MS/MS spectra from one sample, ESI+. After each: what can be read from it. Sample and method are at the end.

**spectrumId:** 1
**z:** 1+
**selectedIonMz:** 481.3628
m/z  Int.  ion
481.3629  1.000  C27H49N2O5+ precursor
463.3522  0.639  C27H47N2O4+ loss of H2O
191.1541  0.197  C12H19N2+
237.1596  0.140  C13H21N2O2+
445.3412  0.133  C27H45N2O3+ loss of 2 H2O
293.2219  0.091  C17H29N2O2+ loss of C10H20O3
247.2166  0.062  C16H27N2+
219.1487  0.053  C13H19N2O+
104.1086  0.053
275.2104  0.044
110.0855  0.035
123.0933  0.032
265.1906  0.030  C15H25N2O2+
427.3303  0.026  C27H43N2O2+ loss of 3 H2O
238.1662  0.022
251.1753  0.022
109.0778  0.019
263.2136  0.019
Interpretation: The ion is C27H49N2O5+. tR 323 s.

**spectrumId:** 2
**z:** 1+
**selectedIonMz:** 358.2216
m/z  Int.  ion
322.2010  1.000  C18H28NO4+ loss of 2 H2O
224.1277  0.638  C12H18NO3+ loss of C6H14O3
340.2111  0.518  C18H30NO5+ loss of H2O
260.1493  0.431  C12H22NO5+ loss of C6H10O
182.1176  0.371  C10H16NO2+ loss of C8H16O4
196.1335  0.349  C11H18NO2+ loss of C7H14O4
71.0855  0.315  C5H11+
116.1071  0.236  C6H14NO+
142.1228  0.214  C8H16NO+
294.2068  0.213  C17H28NO3+ loss of CH2O2 + H2O
178.1227  0.190  C11H16NO+ loss of C7H16O5
81.0698  0.174  C6H9+
200.1283  0.172  C10H18NO3+ loss of C8H14O3
206.1178  0.162
151.0391  0.159  C8H7O3+
109.0282  0.150  C6H5O2+
95.0853  0.143  C7H11+
161.0956  0.141  C11H13O+ loss of C7H19NO5
67.0543  0.140  C5H7+
225.1121  0.140  C12H17O4+ loss of C6H15NO2
99.0802  0.129  C6H11O+
179.0337  0.126  C9H7O4+ loss of C9H25NO2
55.0545  0.124  C4H7+
133.1010  0.124  C10H13+
93.0697  0.105  C7H9+
214.1429  0.103  C11H20NO3+ loss of C7H12O3
189.0905  0.103  C12H13O2+ loss of C6H19NO4
79.0542  0.098  C6H7+
Interpretation: C18H32NO6+; most likely C18H31NO6 as [M+H]+. No structure assigned. tR 327 s.

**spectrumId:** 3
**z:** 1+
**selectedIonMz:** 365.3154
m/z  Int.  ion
365.3156  1.000  C22H41N2O2+ precursor
72.0807  0.822  C4H10N+
348.2895  0.263  C22H38NO2+ loss of NH3
67.0543  0.190  C5H7+
95.0854  0.185  C7H11+
81.0697  0.180  C6H9+
70.0650  0.154  C4H8N+
55.0544  0.130  C4H7+
93.0698  0.091  C7H9+
107.0857  0.060  C8H11+
109.1010  0.059  C8H13+
79.0539  0.057  C6H7+
121.1005  0.053  C9H13+
98.0598  0.053  C5H8NO+
69.0698  0.052  C5H9+
119.0856  0.050  C9H11+
105.0700  0.049  C8H9+
91.0659  0.046
135.0799  0.046  C9H11O+
101.0592  0.045  C5H9O2+
135.1167  0.045  C10H15+
147.1160  0.041  C11H15+
91.0612  0.040
133.1015  0.035  C10H13+
131.0858  0.035  C10H11+
58.9935  0.032
71.0490  0.032
Interpretation: The ion is C22H41N2O2+. tR 337 s.

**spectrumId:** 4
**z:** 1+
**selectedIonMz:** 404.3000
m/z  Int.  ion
404.3000  1.000  C21H42NO6+ precursor
86.0600  0.455  C4H8NO+
386.2884  0.354  C21H40NO5+ loss of H2O
132.0655  0.328  C5H10NO3+
58.0653  0.247  C3H8N+
81.0698  0.219  C6H9+
95.0854  0.208  C7H11+
90.0547  0.195  C3H8NO2+
358.2961  0.189  C20H40NO4+ loss of CH2O2
102.0550  0.177  C4H8NO2+
67.0541  0.162  C5H7+
368.2784  0.160  C21H38NO4+ loss of 2 H2O
56.0497  0.150  C3H6N+
322.2733  0.140  C20H36NO2+ loss of CH6O4
55.0544  0.130  C4H7+
69.0699  0.120  C5H9+
340.2852  0.109  C20H38NO3+ loss of CH2O2 + H2O
74.0599  0.096  C3H8NO+
79.0541  0.075  C6H7+
310.2742  0.075  C19H36NO2+ loss of C2H6O4
109.1011  0.075  C8H13+
121.1011  0.074  C9H13+
93.0698  0.068  C7H9+
96.0807  0.067  C6H10N+
351.2194  0.064
83.0853  0.060  C6H11+
97.1009  0.053  C7H13+
91.0599  0.053
Interpretation: Best ion formula, uncertain: C21H42NO6+. tR 339 s.

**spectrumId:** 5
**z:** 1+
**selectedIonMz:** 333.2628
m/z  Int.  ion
279.2315  1.000  C18H31O2+ loss of 3 H2O
81.0698  0.636  C6H9+
67.0543  0.556  C5H7+
95.0854  0.493  C7H11+
109.1011  0.216  C8H13+
69.0698  0.201  C5H9+
113.0960  0.194  C7H13O+
93.0698  0.176  C7H9+
55.0544  0.163  C4H7+
79.0540  0.159  C6H7+
297.2425  0.152  C18H33O3+ loss of 2 H2O
121.1010  0.147  C9H13+
261.2202  0.138  C18H29O+ loss of H8O4
123.1168  0.128  C9H15+
85.1012  0.126  C6H13+
133.1010  0.107  C10H13+
149.1325  0.107  C11H17+ loss of C7H20O5
107.0853  0.106  C8H11+
137.1321  0.102  C10H17+ loss of C8H20O5
147.1171  0.094  C11H15+ loss of C7H22O5
83.0854  0.093  C6H11+
71.0854  0.079  C5H11+
97.1011  0.078  C7H13+
135.1165  0.072  C10H15+ loss of C8H22O5
243.2104  0.069  C18H27+ loss of H10O5
57.0701  0.065  C4H9+
99.0804  0.060  C6H11O+
131.0855  0.060
Interpretation: Level 3: related to FA 18:1;O2, with +H2O (+18.0106 Da). Ion formula C18H37O5+. Most simply water added: a hydrated form, or a less dehydrated ion of the same compound, position undetermined. The formula is firmer than the structure. tR 347 s.

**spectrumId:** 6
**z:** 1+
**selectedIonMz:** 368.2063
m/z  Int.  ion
252.1590  1.000  C14H22NO3+ loss of C5H8O3
101.0597  0.728  C5H9O2+
234.1480  0.380  C14H20NO2+ loss of C5H10O4
193.1220  0.282  C12H17O2+ loss of C7H13NO4
139.1115  0.208  C9H15O+
55.0181  0.169  C3H3O+
163.1114  0.168  C11H15O+
96.0444  0.138  C5H6NO+
72.0807  0.136  C4H10N+
192.1381  0.129  C12H18NO+ loss of C7H12O5
206.1539  0.126  C13H20NO+ loss of C6H10O5
93.0696  0.125  C7H9+
81.0698  0.113  C6H9+
350.1924  0.113
114.0546  0.104  C5H8NO2+
67.0542  0.102  C5H7+
95.0857  0.099  C7H11+
122.0597  0.086  C7H8NO+
349.3222  0.085
69.0698  0.079  C5H9+
55.0543  0.079  C4H7+
116.0709  0.071  C5H10NO2+
71.0854  0.070  C5H11+
68.0494  0.065  C4H6N+
91.0543  0.061  C7H7+
79.0543  0.060  C6H7+
74.9759  0.058
97.0649  0.055  C6H9O+
Interpretation: The ion is C19H30NO6+. tR 350 s.

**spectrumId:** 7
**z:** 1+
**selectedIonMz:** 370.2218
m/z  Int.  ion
254.1744  1.000  C14H24NO3+ loss of C5H8O3
236.1635  0.154  C14H22NO2+ loss of C5H10O4
67.0542  0.138  C5H7+
55.0545  0.116  C4H7+
95.0855  0.092  C7H11+
109.1012  0.089  C8H13+
55.0181  0.089  C3H3O+
81.0698  0.078  C6H9+
119.0854  0.078  C9H11+
72.0808  0.068  C4H10N+
Interpretation: Best ion formula, uncertain: C19H32NO6+. tR 360 s.

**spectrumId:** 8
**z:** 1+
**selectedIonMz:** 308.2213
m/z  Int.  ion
164.1070  1.000  C10H14NO+ loss of C8H16O2
192.1381  0.779  C12H18NO+ loss of C6H12O2
290.2109  0.657  C18H28NO2+ loss of H2O
308.2216  0.357  C18H30NO3+ precursor
71.0855  0.163  C5H11+
67.0543  0.144  C5H7+
55.0544  0.142  C4H7+
125.0958  0.141  C8H13O+ loss of C10H17NO2
80.0493  0.130  C5H6N+
107.0851  0.122  C8H11+
79.0539  0.102  C6H7+
99.0801  0.100  C6H11O+
189.1122  0.100
97.1009  0.097  C7H13+
93.0694  0.089  C7H9+
138.1275  0.078  C9H16N+ loss of C9H14O3
142.1040  0.074
60.9205  0.072
81.0698  0.072  C6H9+
122.0603  0.071  C7H8NO+ loss of C11H22O2
170.8348  0.069
59.9997  0.065
129.0723  0.065
51.9680  0.051
Interpretation: The ion is C18H30NO3+. tR 422 s.

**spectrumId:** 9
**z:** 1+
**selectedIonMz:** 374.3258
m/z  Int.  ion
374.3261  1.000  C21H44NO4+ precursor
86.0599  0.565  C4H8NO+
132.0654  0.446  C5H10NO3+
356.3142  0.387  C21H42NO3+ loss of H2O
58.0652  0.278  C3H8N+
282.3155  0.207  C19H40N+ loss of C2H4O4
81.0698  0.189  C6H9+
90.0548  0.180  C3H8NO2+
56.0497  0.171  C3H6N+
95.0853  0.170  C7H11+
333.1508  0.169
69.0698  0.158  C5H9+
67.0542  0.152  C5H7+
102.0549  0.148  C4H8NO2+
280.2998  0.124  C19H38N+ loss of C2H6O4
328.3199  0.115  C20H42NO2+ loss of CH2O2
55.0545  0.101  C4H7+
74.0601  0.094  C3H8NO+
310.3098  0.092  C20H40NO+ loss of CH2O2 + H2O
326.3031  0.089
83.0855  0.081  C6H11+
57.0701  0.080  C4H9+
338.3040  0.077  C21H40NO2+ loss of 2 H2O
356.0940  0.076
351.1605  0.075
109.1010  0.060  C8H13+
97.1009  0.060  C7H13+
71.0854  0.059  C5H11+
Interpretation: C21H44NO4+; most likely C21H43NO4 as [M+H]+. No structure assigned. Likely class: Carboxylic acids and derivatives. tR 437 s.
Ranked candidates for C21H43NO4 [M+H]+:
CCCCCCCCCCCCCCCC(O)C(CO)NC(C)C(=O)O (in silico) 20%
other 80%

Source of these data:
Organism or sample type: Mus musculus
Acquired on: Q Exactive
Material: feces
Genotype: wild type
Extract: 70% methanol
Study: BAAT knockout mouse metabolome
Tags: Mouse, bile acid, BAAT
